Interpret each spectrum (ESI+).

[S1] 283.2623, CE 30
peaks = {57.071: (64, "C4H9+"), 67.055: (26, "C5H7+"), 69.071: (69, "C5H9+"), 71.086: (64, "C5H11+"), 75.027: 26, 81.071: (51, "C6H9+"), 83.086: (72, "C6H11+"), 85.102: (41, "C6H13+"), 89.061: 60, 95.087: (100, "C7H11+"), 97.102: (55, "C7H13+"), 109.101: (51, "C8H13+"), 121.101: (49, "C9H13+"), 123.080: (25, "C8H11O+"), 133.085: 20, 137.096: (25, "C9H13O+"), 147.081: 27, 149.132: (21, "C11H17+"), 177.162: 29, 179.106: 60, 210.082: 22, 228.872: 24, 251.046: 30, 283.264: (62, "C18H35O2+ precursor")}
Assignment: Ion formula C18H35O2+; adduct and structure open. (p = 1.00). Elutes at 10.2 min.

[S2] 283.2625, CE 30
peaks = {57.071: (67, "C4H9+"), 67.055: (22, "C5H7+"), 69.071: (53, "C5H9+"), 71.086: (55, "C5H11+"), 81.071: (67, "C6H9+"), 81.876: 25, 83.086: (100, "C6H11+"), 85.102: (46, "C6H13+"), 89.061: 60, 93.071: (23, "C7H9+"), 95.086: (89, "C7H11+"), 97.102: (67, "C7H13+"), 107.086: (26, "C8H11+"), 109.101: (93, "C8H13+"), 111.081: (22, "C7H11O+"), 113.060: (34, "C6H9O2+"), 121.101: (67, "C9H13+"), 123.082: (31, "C8H11O+"), 135.118: (43, "C10H15+"), 162.155: 23, 247.241: 35, 251.046: 35, 254.884: 38, 283.264: (67, "C18H35O2+ precursor")}
Assignment: Ion formula C18H35O2+; adduct and structure open. (p = 1.00). Elutes at 10.0 min.

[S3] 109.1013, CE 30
peaks = {55.055: (7, "C4H7+ (loss of C4H6)"), 67.055: (94, "C5H7+ (loss of C3H6)"), 68.058: 2, 69.071: (5, "C5H9+ (loss of C3H4)"), 72.073: 2, 79.055: (6, "C6H7+ (loss of C2H6)"), 81.071: (30, "C6H9+ (loss of C2H4)"), 107.086: 4, 109.101: (100, "C8H13+ precursor")}
Assignment: Ion formula C8H13+; adduct and structure open. (p = 1.00). Elutes at 10.1 min.

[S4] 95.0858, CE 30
peaks = {51.896: 9, 53.039: (9, "C4H5+ (loss of C3H6)"), 55.055: (25, "C4H7+ (loss of C3H4)"), 65.039: (9, "C5H5+ (loss of C2H6)"), 67.055: (80, "C5H7+ (loss of C2H4)"), 93.071: 10, 95.086: (100, "C7H11+ precursor")}
Assignment: Ion formula C7H11+; adduct and structure open. (p = 1.00). Elutes at 10.3 min.

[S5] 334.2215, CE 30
peaks = {55.055: (20, "C4H7+"), 57.071: (14, "C4H9+"), 58.066: 22, 59.050: (10, "C3H7O+"), 69.071: (36, "C5H9+"), 73.066: (10, "C4H9O+"), 81.071: (13, "C6H9+"), 95.086: (16, "C7H11+"), 97.065: (100, "C6H9O+"), 99.044: (18, "C5H7O2+"), 101.060: (46, "C5H9O2+"), 109.066: (34, "C7H9O+"), 111.044: (19, "C6H7O2+"), 113.060: (51, "C6H9O2+"), 115.076: (26, "C6H11O2+"), 123.080: (26, "C8H11O+"), 125.061: (11, "C7H9O2+"), 131.071: (32, "C6H11O3+"), 137.096: (18, "C9H13O+"), 141.947: 11, 149.060: (11, "C9H9O2+"), 153.090: 18, 169.087: (23, "C9H13O3+"), 171.101: 14, 334.220: (14, "C16H32NO6+ precursor")}
Assignment: Ion formula C16H32NO6+; adduct and structure open. (p = 0.98). Elutes at 10.3 min.

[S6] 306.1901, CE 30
peaks = {58.066: (41, "C3H8N+"), 69.071: (29, "C5H9+"), 83.086: (18, "C6H11+"), 88.077: 26, 97.065: (39, "C6H9O+"), 101.060: (33, "C5H9O2+"), 113.060: (100, "C6H9O2+"), 120.081: (16, "C8H10N+"), 123.080: (19, "C8H11O+"), 281.898: 17}
Assignment: Best ion formula, uncertain: C14H28NO6+. (p = 0.68). Elutes at 10.3 min.

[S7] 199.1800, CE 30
peaks = {57.071: (4, "C4H9+"), 61.041: 13, 69.071: (12, "C5H9+"), 69.901: 5, 72.045: 3, 73.040: (100, "C2H5N2O+"), 74.097: (25, "C4H12N+"), 81.071: 4, 83.086: (16, "C6H11+"), 85.065: 2, 95.086: 3, 97.102: (5, "C7H13+"), 100.076: (9, "C5H10NO+ (loss of C6H13N)"), 106.964: 4, 111.117: (8, "C8H15+ (loss of C3H8N2O)"), 121.101: 3, 139.076: 2, 152.968: 3, 156.174: 5, 163.148: 2, 181.121: 3, 182.154: (6, "C11H20NO+ (loss of NH3)"), 199.181: (92, "C11H23N2O+ precursor")}
Assignment: C11H23N2O+; most likely C11H22N2O as [M+H]+. No structure assigned. (p = 0.90). Elutes at 10.0 min.
Possible structures for C11H22N2O [M+H]+ (probability): 3-cyclohexyl-1,1-diethylurea, CCN(CC)C(=O)NC1CCCCC1 (10%) | none of these (90%)

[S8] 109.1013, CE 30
peaks = {55.055: (8, "C4H7+ (loss of C4H6)"), 67.055: (87, "C5H7+ (loss of C3H6)"), 68.058: 4, 69.071: (4, "C5H9+ (loss of C3H4)"), 78.899: 2, 79.055: (4, "C6H7+ (loss of C2H6)"), 81.071: (35, "C6H9+ (loss of C2H4)"), 107.086: 4, 109.101: (100, "C8H13+ precursor")}
Assignment: Ion formula C8H13+; adduct and structure open. (p = 1.00). Elutes at 10.2 min.

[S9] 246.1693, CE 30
peaks = {57.071: (28, "C4H9+"), 58.066: 67, 69.071: (35, "C5H9+"), 85.065: (31, "C5H9O+"), 100.076: 33, 101.061: 30, 105.071: (31, "C8H9+"), 109.066: (42, "C7H9O+"), 119.085: (34, "C9H11+"), 123.117: (37, "C9H15+"), 147.118: (100, "C11H15+ (loss of CH9NO4)"), 151.114: 45, 165.127: (58, "C11H17O+ (loss of CH7NO3)"), 169.085: 51, 175.112: (37, "C12H15O+ (loss of H9NO3)"), 182.155: (45, "C11H20NO+ (loss of CH2O2 + H2O)"), 183.138: (61, "C11H19O2+ (loss of CH5NO2)"), 183.911: 50, 193.121: 54, 201.920: 43, 216.912: 29, 217.952: 29, 233.056: 30}
Assignment: Ion formula C12H24NO4+; adduct and structure open. (p = 0.97). Elutes at 10.0 min.

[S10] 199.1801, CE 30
peaks = {55.055: 2, 57.071: (5, "C4H9+"), 61.041: 11, 69.071: (10, "C5H9+"), 71.050: 2, 73.040: (100, "C2H5N2O+"), 74.097: (24, "C4H12N+"), 81.071: (5, "C6H9+"), 83.086: (16, "C6H11+"), 95.086: 3, 97.102: 4, 100.076: (10, "C5H10NO+ (loss of C6H13N)"), 106.964: 3, 107.086: 2, 111.118: (6, "C8H15+ (loss of C3H8N2O)"), 121.101: 4, 135.118: 2, 137.133: 3, 155.016: 3, 156.174: 4, 181.121: 3, 182.155: (6, "C11H20NO+ (loss of NH3)"), 199.181: (100, "C11H23N2O+ precursor")}
Assignment: C11H23N2O+; most likely C11H22N2O as [M+H]+. No structure assigned. (p = 0.90). Elutes at 10.2 min.
Possible structures for C11H22N2O [M+H]+ (probability): 3-cyclohexyl-1,1-diethylurea, CCN(CC)C(=O)NC1CCCCC1 (10%) | none of these (90%)

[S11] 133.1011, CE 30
peaks = {56.943: 20, 72.938: 8, 74.953: 11, 86.954: 7, 88.022: 11, 88.969: 14, 90.948: 7, 93.071: (10, "C7H9+ (loss of C3H4)"), 102.948: 3, 104.964: 22, 105.071: (100, "C8H9+ (loss of C2H4)"), 106.074: 7, 118.943: 13, 122.974: 2, 133.101: (75, "C10H13+ precursor")}
Assignment: Ion formula C10H13+; adduct and structure open. (p = 0.99). Elutes at 10.3 min.

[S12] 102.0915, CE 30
peaks = {55.055: (4, "C4H7+ (loss of CH5NO)"), 57.071: (6, "C4H9+ (loss of CH3NO)"), 58.066: (41, "C3H8N+ (loss of C2H4O)"), 71.050: (6, "C4H7O+ (loss of CH5N)"), 72.082: (19, "C4H10N+ (loss of CH2O)"), 74.097: (100, "C4H12N+ (loss of CO)"), 87.069: 6}
Assignment: Ion formula C5H12NO+; adduct and structure open. (p = 0.94). Elutes at 10.1 min.

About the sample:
Organism or sample type: Homo sapiens
MS platform: Agilent 6545 QTOF
Sample metadata: extract: 80% methanol; genotype: control (empty vector); strain: MDA-MB-231; material: breast cancer cells; chromatography: Reversed phase; Agilent InfityLab Poroshell 120 SB-C18 (100 x 2.1mm, 2.7um)
Project: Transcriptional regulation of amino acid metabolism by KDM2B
